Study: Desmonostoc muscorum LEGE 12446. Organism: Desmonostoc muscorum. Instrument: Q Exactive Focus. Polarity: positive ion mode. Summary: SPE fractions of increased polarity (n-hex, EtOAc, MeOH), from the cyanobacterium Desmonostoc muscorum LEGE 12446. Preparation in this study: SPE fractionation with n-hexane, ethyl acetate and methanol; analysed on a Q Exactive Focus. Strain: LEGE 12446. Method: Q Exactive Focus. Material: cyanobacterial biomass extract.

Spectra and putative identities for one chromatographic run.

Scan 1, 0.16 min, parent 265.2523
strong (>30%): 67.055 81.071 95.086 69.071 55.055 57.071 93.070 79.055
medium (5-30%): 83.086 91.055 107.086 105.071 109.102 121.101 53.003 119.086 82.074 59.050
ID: Composition C18H33O+; not identified further. Confidence 1.00.
Peaks: 53.003 = C3HO+; 55.055 = C4H7+; 57.071 = C4H9+; 59.050 = C3H7O+; 67.055 = C5H7+; 69.071 = C5H9+; 79.055 = C6H7+; 81.071 = C6H9+; 83.086 = C6H11+; 91.055 = C7H7+; 93.070 = C7H9+; 95.086 = C7H11+; 105.071 = C8H9+; 107.086 = C8H11+; 109.102 = C8H13+; 119.086 = C9H11+; 121.101 = C9H13+

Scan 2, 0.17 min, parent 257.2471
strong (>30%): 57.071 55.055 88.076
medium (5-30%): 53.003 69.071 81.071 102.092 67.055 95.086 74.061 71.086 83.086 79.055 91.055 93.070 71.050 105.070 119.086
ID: C16H33O2+; most likely C16H32O2 as [M+H]+. No structure assigned. Confidence 1.00.
Peaks: 55.055 = C4H7+; 57.071 = C4H9+; 67.055 = C5H7+; 69.071 = C5H9+; 71.050 = C4H7O+; 71.086 = C5H11+; 79.055 = C6H7+; 81.071 = C6H9+; 83.086 = C6H11+; 93.070 = C7H9+; 95.086 = C7H11+
Candidates for C16H32O2 [M+H]+, with the chance of each: Palmitic acid, CCCCCCCCCCCCCCCC(=O)O: 48%; 2,3-dimethyltetradecanoic acid, CCCCCCCCCCCC(C)C(C)C(=O)O: 4%; other: 48%

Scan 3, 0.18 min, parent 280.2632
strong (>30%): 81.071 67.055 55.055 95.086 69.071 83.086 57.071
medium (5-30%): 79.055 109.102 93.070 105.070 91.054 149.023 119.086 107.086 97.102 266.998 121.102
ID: Composition C18H34NO+; not identified further. Likely class: Fatty Acyls. Confidence 1.00.
Peaks: 55.055 = C4H7+; 57.071 = C4H9+; 67.055 = C5H7+; 69.071 = C5H9+; 79.055 = C6H7+; 81.071 = C6H9+; 83.086 = C6H11+; 91.054 = C7H7+; 93.070 = C7H9+; 95.086 = C7H11+; 97.102 = C7H13+; 105.070 = C8H9+; 107.086 = C8H11+; 109.102 = C8H13+; 119.086 = C9H11+; 121.102 = C9H13+

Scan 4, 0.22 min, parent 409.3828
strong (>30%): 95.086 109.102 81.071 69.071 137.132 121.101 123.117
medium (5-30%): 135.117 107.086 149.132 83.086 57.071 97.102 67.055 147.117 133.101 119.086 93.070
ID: Composition C30H49+; not identified further. Confidence 1.00.
Peaks: 57.071 = C4H9+; 67.055 = C5H7+; 69.071 = C5H9+; 81.071 = C6H9+; 83.086 = C6H11+; 93.070 = C7H9+; 95.086 = C7H11+; 97.102 = C7H13+; 107.086 = C8H11+; 109.102 = C8H13+; 119.086 = C9H11+; 121.101 = C9H13+; 123.117 = C9H15+; 133.101 = C10H13+; 135.117 = C10H15+; 137.132 = C10H17+; 149.132 = C11H17+

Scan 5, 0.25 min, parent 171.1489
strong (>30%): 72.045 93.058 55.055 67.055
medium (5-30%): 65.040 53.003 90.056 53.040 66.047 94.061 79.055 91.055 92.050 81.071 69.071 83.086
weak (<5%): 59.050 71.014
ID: C9H19N2O+; most likely C9H18N2O as [M+H]+. No structure assigned. Confidence 0.91.
Peaks: 53.003 = C3HO+; 53.040 = C4H5+; 55.055 = C4H7+; 59.050 = C3H7O+; 65.040 = C5H5+; 67.055 = C5H7+; 69.071 = C5H9+; 72.045 = C3H6NO+ (loss of C6H13N); 79.055 = C6H7+ (loss of C3H12N2O); 81.071 = C6H9+ (loss of C3H10N2O); 83.086 = C6H11+ (loss of C3H8N2O); 91.055 = C7H7+ (loss of C2H12N2O); 92.050 = C6H6N+ (loss of C3H13NO); 93.058 = C6H7N+•
Candidates for C9H18N2O [M+H]+, with the chance of each: 3-Cyclohexyl-1,1-dimethylurea, CN(C)C(=O)NC1CCCCC1: 23%; other: 77%

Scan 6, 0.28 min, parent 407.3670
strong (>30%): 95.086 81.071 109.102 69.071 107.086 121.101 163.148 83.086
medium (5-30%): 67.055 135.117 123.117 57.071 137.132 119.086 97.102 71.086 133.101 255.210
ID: Composition C30H47+; not identified further. Confidence 0.97.
Peaks: 57.071 = C4H9+; 67.055 = C5H7+; 69.071 = C5H9+; 71.086 = C5H11+; 81.071 = C6H9+; 83.086 = C6H11+; 95.086 = C7H11+; 97.102 = C7H13+; 107.086 = C8H11+; 109.102 = C8H13+; 119.086 = C9H11+; 121.101 = C9H13+; 123.117 = C9H15+; 133.101 = C10H13+; 135.117 = C10H15+; 137.132 = C10H17+; 163.148 = C12H19+

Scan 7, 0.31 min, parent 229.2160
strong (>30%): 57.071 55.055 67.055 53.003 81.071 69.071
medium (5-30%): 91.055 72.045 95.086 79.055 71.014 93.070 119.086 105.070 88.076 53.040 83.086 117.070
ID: C14H29O2+; most likely C14H28O2 as [M+H]+. No structure assigned. Confidence 0.91.
Peaks: 53.040 = C4H5+; 55.055 = C4H7+; 57.071 = C4H9+; 67.055 = C5H7+; 69.071 = C5H9+; 79.055 = C6H7+; 81.071 = C6H9+; 83.086 = C6H11+; 93.070 = C7H9+; 95.086 = C7H11+

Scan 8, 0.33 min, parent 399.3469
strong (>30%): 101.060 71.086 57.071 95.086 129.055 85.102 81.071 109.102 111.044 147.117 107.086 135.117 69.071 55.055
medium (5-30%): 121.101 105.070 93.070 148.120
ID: C24H47O4+; most likely C24H46O4 as [M+H]+. No structure assigned. Likely class: Fatty Acyls. Confidence 0.99.
Peaks: 55.055 = C4H7+; 57.071 = C4H9+; 69.071 = C5H9+; 71.086 = C5H11+; 81.071 = C6H9+; 85.102 = C6H13+; 93.070 = C7H9+; 95.086 = C7H11+; 101.060 = C5H9O2+; 105.070 = C8H9+; 107.086 = C8H11+; 109.102 = C8H13+; 111.044 = C6H7O2+; 121.101 = C9H13+; 129.055 = C6H9O3+; 135.117 = C10H15+; 147.117 = C11H15+
Candidates for C24H46O4 [M+H]+, with the chance of each: 6-(16-methylheptadecoxy)-6-oxohexanoic acid, CC(C)CCCCCCCCCCCCCCCOC(=O)CCCCC(=O)O: 6%; bis(7-methyloctyl) hexanedioate, CC(C)CCCCCCOC(=O)CCCCC(=O)OCCCCCCC(C)C: 4%; other: 90%

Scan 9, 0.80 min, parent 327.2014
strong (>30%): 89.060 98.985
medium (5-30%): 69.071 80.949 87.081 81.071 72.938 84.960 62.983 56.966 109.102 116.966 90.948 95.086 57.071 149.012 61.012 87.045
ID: [M+H]+ of C14H30O8: heptaethylene glycol, OCCOCCOCCOCCOCCOCCOCCO. Confidence 0.96.
Peaks: 57.071 = C4H9+; 69.071 = C5H9+; 81.071 = C6H9+; 87.045 = C4H7O2+; 87.081 = C5H11O+; 89.060 = C4H9O2+ (*CCOCCO); 95.086 = C7H11+; 109.102 = C8H13+
Candidates for C14H30O8 [M+H]+, with the chance of each: heptaethylene glycol, OCCOCCOCCOCCOCCOCCOCCO: 96%; other: 4%

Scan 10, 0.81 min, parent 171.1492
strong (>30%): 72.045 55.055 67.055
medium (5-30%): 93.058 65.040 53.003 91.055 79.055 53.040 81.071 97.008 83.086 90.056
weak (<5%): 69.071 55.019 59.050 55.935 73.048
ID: C9H19N2O+; most likely C9H18N2O as [M+H]+. No structure assigned. Confidence 0.92.
Peaks: 53.003 = C3HO+; 53.040 = C4H5+; 55.019 = C3H3O+; 55.055 = C4H7+; 65.040 = C5H5+; 67.055 = C5H7+; 69.071 = C5H9+; 72.045 = C3H6NO+ (loss of C6H13N); 79.055 = C6H7+ (loss of C3H12N2O); 81.071 = C6H9+ (loss of C3H10N2O); 83.086 = C6H11+ (loss of C3H8N2O); 91.055 = C7H7+ (loss of C2H12N2O); 93.058 = C6H7N+•

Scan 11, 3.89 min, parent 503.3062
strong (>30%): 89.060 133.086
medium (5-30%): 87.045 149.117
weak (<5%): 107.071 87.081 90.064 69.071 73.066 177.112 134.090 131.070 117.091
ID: Neutral formula C22H46O12 ([M+H]+); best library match undecaethylene glycol, SMILES OCCOCCOCCOCCOCCOCCOCCOCCOCCOCCOCCO. (Organooxygen compounds).
Peaks: 87.045 = C4H7O2+; 89.060 = C4H9O2+ (*CCOCCO); 107.071 = C4H11O3+ (*OCCOCCO); 117.091 = C6H13O2+; 131.070 = C6H11O3+; 133.086 = C6H13O3+ (*CCOCCOCCO); 177.112 = C8H17O4+ (*CCOCCOCCOCCO)

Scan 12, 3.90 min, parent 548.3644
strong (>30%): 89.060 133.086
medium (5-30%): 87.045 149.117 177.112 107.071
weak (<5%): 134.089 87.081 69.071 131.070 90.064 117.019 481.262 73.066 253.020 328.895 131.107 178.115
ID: C24H54NO12+; most likely C24H50O12 as [M+NH4]+. No structure assigned. Likely class: Organooxygen compounds. Confidence 0.93.
Peaks: 69.071 = C5H9+; 87.045 = C4H7O2+; 87.081 = C5H11O+; 89.060 = C4H9O2+; 107.071 = C4H11O3+; 133.086 = C6H13O3+; 149.117 = C7H17O3+
Candidates for C24H50O12 [M+NH4]+, with the chance of each: CCOCCOCCOCCOCCOCCOCCOCCOCCOCCOCCOCCO (in silico): 13%; other: 87%

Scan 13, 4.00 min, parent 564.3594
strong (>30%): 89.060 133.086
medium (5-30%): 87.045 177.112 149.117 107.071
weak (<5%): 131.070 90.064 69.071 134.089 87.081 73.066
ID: [M+NH4]+ of C24H50O13: dodecaethylene glycol, OCCOCCOCCOCCOCCOCCOCCOCCOCCOCCOCCOCCO. Likely class: Organooxygen compounds. Confidence 0.96.
Peaks: 87.045 = C4H7O2+; 89.060 = C4H9O2+ (*CCOCCO); 107.071 = C4H11O3+ (*OCCOCCO); 131.070 = C6H11O3+; 133.086 = C6H13O3+ (*CCOCCOCCO); 149.117 = C7H17O3+
Candidates for C24H50O13 [M+NH4]+, with the chance of each: dodecaethylene glycol, OCCOCCOCCOCCOCCOCCOCCOCCOCCOCCOCCOCCO: 96%; other: 4%

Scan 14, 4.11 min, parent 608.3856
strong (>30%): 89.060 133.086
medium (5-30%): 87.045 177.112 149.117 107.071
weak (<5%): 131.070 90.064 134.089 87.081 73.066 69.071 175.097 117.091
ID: [M+NH4]+ of C26H54O14: HO-PEG13-OH, OCCOCCOCCOCCOCCOCCOCCOCCOCCOCCOCCOCCOCCO. Likely class: Organooxygen compounds. Confidence 0.97.
Peaks: 87.045 = C4H7O2+; 89.060 = C4H9O2+ (*CCOCCO); 107.071 = C4H11O3+ (*OCCOCCO); 131.070 = C6H11O3+; 133.086 = C6H13O3+ (*CCOCCOCCO); 149.117 = C7H17O3+
Candidates for C26H54O14 [M+NH4]+, with the chance of each: HO-PEG13-OH, OCCOCCOCCOCCOCCOCCOCCOCCOCCOCCOCCOCCOCCO: 97%; other: 3%

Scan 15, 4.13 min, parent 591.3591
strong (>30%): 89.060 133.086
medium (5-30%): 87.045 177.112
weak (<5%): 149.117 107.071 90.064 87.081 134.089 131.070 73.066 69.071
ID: [M+H]+ of C26H54O14: HO-PEG13-OH, OCCOCCOCCOCCOCCOCCOCCOCCOCCOCCOCCOCCOCCO. Likely class: Organooxygen compounds. Confidence 0.97.
Peaks: 87.045 = C4H7O2+; 89.060 = C4H9O2+ (*CCOCCO); 107.071 = C4H11O3+ (*OCCOCCO); 133.086 = C6H13O3+ (*CCOCCOCCO); 149.117 = C7H17O3+
Candidates for C26H54O14 [M+H]+, with the chance of each: HO-PEG13-OH, OCCOCCOCCOCCOCCOCCOCCOCCOCCOCCOCCOCCOCCO: 97%; other: 3%

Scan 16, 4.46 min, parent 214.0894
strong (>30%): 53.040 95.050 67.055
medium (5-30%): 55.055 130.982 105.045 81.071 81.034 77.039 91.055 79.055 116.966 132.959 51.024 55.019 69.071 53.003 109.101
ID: Composition C10H16NO2S+; not identified further. Confidence 0.98.
Peaks: 51.024 = C4H3+; 53.003 = C3HO+; 53.040 = C4H5+; 55.019 = C3H3O+; 55.055 = C4H7+; 67.055 = C5H7+; 69.071 = C5H9+; 77.039 = C6H5+; 79.055 = C6H7+; 81.034 = C5H5O+; 81.071 = C6H9+; 91.055 = C7H7+; 95.050 = C6H7O+; 109.101 = C8H13+

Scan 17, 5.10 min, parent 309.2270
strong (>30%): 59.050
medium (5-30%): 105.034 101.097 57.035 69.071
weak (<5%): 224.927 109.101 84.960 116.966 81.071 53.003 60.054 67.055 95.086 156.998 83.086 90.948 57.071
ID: C15H33O6+; most likely C15H32O6 as [M+H]+. No structure assigned. Likely class: Organooxygen compounds. Confidence 0.91.
Peaks: 53.003 = C3HO+; 57.035 = C3H5O+; 59.050 = C3H7O+; 69.071 = C5H9+; 81.071 = C6H9+; 101.097 = C6H13O+; 105.034 = C7H5O+; 109.101 = C8H13+

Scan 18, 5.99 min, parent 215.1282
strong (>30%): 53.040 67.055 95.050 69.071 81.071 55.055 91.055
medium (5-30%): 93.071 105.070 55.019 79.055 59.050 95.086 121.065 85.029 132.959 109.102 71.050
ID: C11H19O4+; most likely C11H18O4 as [M+H]+. No structure assigned. Confidence 0.95.
Peaks: 53.040 = C4H5+; 55.019 = C3H3O+; 55.055 = C4H7+; 59.050 = C3H7O+; 67.055 = C5H7+; 69.071 = C5H9+; 71.050 = C4H7O+; 79.055 = C6H7+; 81.071 = C6H9+; 85.029 = C4H5O2+; 91.055 = C7H7+; 93.071 = C7H9+; 95.050 = C6H7O+; 95.086 = C7H11+; 105.070 = C8H9+; 109.102 = C8H13+; 121.065 = C8H9O+ (loss of C3H10O3)

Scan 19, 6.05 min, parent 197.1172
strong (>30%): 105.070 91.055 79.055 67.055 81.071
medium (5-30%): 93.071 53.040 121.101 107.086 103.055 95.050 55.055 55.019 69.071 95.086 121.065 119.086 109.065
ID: C11H17O3+; most likely C11H16O3 as [M+H]+. No structure assigned. Confidence 0.95.
Peaks: 53.040 = C4H5+; 55.019 = C3H3O+; 55.055 = C4H7+; 67.055 = C5H7+; 69.071 = C5H9+; 79.055 = C6H7+; 81.071 = C6H9+; 91.055 = C7H7+; 93.071 = C7H9+; 95.050 = C6H7O+; 95.086 = C7H11+; 103.055 = C8H7+ (loss of C3H10O3); 105.070 = C8H9+ (loss of C3H8O3); 107.086 = C8H11+ (loss of C3H6O3); 109.065 = C7H9O+ (loss of C4H8O2); 119.086 = C9H11+ (loss of C2H6O3); 121.065 = C8H9O+ (loss of C3H8O2); 121.101 = C9H13+ (loss of C2H4O3)
Candidates for C11H16O3 [M+H]+, with the chance of each: Loliolide, CC1(C)CC(O)CC2(C)OC(=O)C=C12: 15%; other: 85%

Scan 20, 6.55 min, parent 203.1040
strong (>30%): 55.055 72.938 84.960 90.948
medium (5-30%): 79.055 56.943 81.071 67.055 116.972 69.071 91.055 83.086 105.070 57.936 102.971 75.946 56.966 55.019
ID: Composition C11H16NaO2+; not identified further. Another ion of the same compound would help confirm this. Confidence 0.98.
Peaks: 55.019 = C3H3O+; 55.055 = C4H7+; 67.055 = C5H7+; 69.071 = C5H9+; 79.055 = C6H7+; 81.071 = C6H9+; 83.086 = C6H11+; 91.055 = C7H7+; 105.070 = C8H9+ (loss of C3H7NaO2)
